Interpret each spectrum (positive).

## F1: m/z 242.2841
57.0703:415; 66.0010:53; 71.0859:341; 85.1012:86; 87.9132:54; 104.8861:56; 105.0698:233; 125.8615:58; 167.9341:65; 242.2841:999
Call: The ion is C16H36N+. Likely class: Organonitrogen compounds. Observed at 6.5 min.
Peaks: 57.0703 C4H9+; 71.0859 C5H11+; 85.1012 C6H13+; 242.2841 C16H36N+ (precursor)

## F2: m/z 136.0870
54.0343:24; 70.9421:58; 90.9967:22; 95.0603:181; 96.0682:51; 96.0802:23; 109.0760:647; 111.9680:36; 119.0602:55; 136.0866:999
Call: The ion is C7H10N3+. Observed at 6.9 min.
Peaks: 95.0603 C5H7N2+ (C2H3N lost); 109.0760 C6H9N2+ (HCN lost); 119.0602 C7H7N2+ (NH3 lost); 136.0866 C7H10N3+ (precursor)

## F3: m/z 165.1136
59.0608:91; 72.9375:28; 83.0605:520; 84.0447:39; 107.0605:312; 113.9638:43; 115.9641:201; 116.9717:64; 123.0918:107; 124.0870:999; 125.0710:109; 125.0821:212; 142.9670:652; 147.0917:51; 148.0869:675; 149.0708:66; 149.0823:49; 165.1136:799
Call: The ion is C8H13N4+. Observed at 8.4 min.
Peaks: 59.0608 C2H7N2+; 83.0605 C4H7N2+ (C4H6N2 lost); 107.0605 C6H7N2+ (C2H6N2 lost); 123.0918 C7H11N2+ (CH2N2 lost); 124.0870 C6H10N3+ (C2H3N lost); 125.0821 C5H9N4+ (C3H4 lost); 148.0869 C8H10N3+ (NH3 lost); 149.0823 C7H9N4+ (CH4 lost); 165.1136 C8H13N4+ (precursor)

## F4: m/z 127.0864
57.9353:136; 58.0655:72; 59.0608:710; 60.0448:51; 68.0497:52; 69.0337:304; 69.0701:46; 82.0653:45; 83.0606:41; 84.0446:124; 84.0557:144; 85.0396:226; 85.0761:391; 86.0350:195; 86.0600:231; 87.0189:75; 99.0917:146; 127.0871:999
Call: The ion is C6H11N2O+. Observed at 9.2 min.
Peaks: 58.0655 C3H8N+ (C3H3NO lost); 59.0608 C2H7N2+ (C4H4O lost); 60.0448 C2H6NO+ (C4H5N lost); 68.0497 C4H6N+ (C2H5NO lost); 69.0337 C4H5O+ (C2H6N2 lost); 69.0701 C5H9+ (CH2N2O lost); 82.0653 C5H8N+ (CH3NO lost); 83.0606 C4H7N2+ (C2H4O lost); 84.0446 C4H6NO+ (C2H5N lost); 85.0396 C3H5N2O+ (C3H6 lost); 85.0761 C4H9N2+ (C2H2O lost); 86.0600 C4H8NO+ (C2H3N lost); 99.0917 C5H11N2+ (CO lost); 127.0871 C6H11N2O+ (precursor)

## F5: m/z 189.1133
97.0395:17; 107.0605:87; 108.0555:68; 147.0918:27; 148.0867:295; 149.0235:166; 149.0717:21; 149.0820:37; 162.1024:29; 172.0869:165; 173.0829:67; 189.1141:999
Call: The ion is C10H13N4+. Observed at 9.2 min.
Peaks: 107.0605 C6H7N2+ (C4H6N2 lost); 108.0555 C5H6N3+ (C5H7N lost); 147.0918 C9H11N2+ (CH2N2 lost); 148.0867 C8H10N3+ (C2H3N lost); 149.0820 C7H9N4+ (C3H4 lost); 162.1024 C9H12N3+ (HCN lost); 172.0869 C10H10N3+ (NH3 lost); 173.0829 C9H9N4+ (CH4 lost); 189.1141 C10H13N4+ (precursor)

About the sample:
Source given for the study: C57BL/6N
Acquired on: Q Exactive
Run details: extract: methanol-water (1:1); time: pre sleep deprivation; latitude and longitude as deposited: 42.06 N, 87.67 W; material: drinking water; method: C18 reverse phase, positive mode, Q Exactive
Title: ONR Primary - Stool
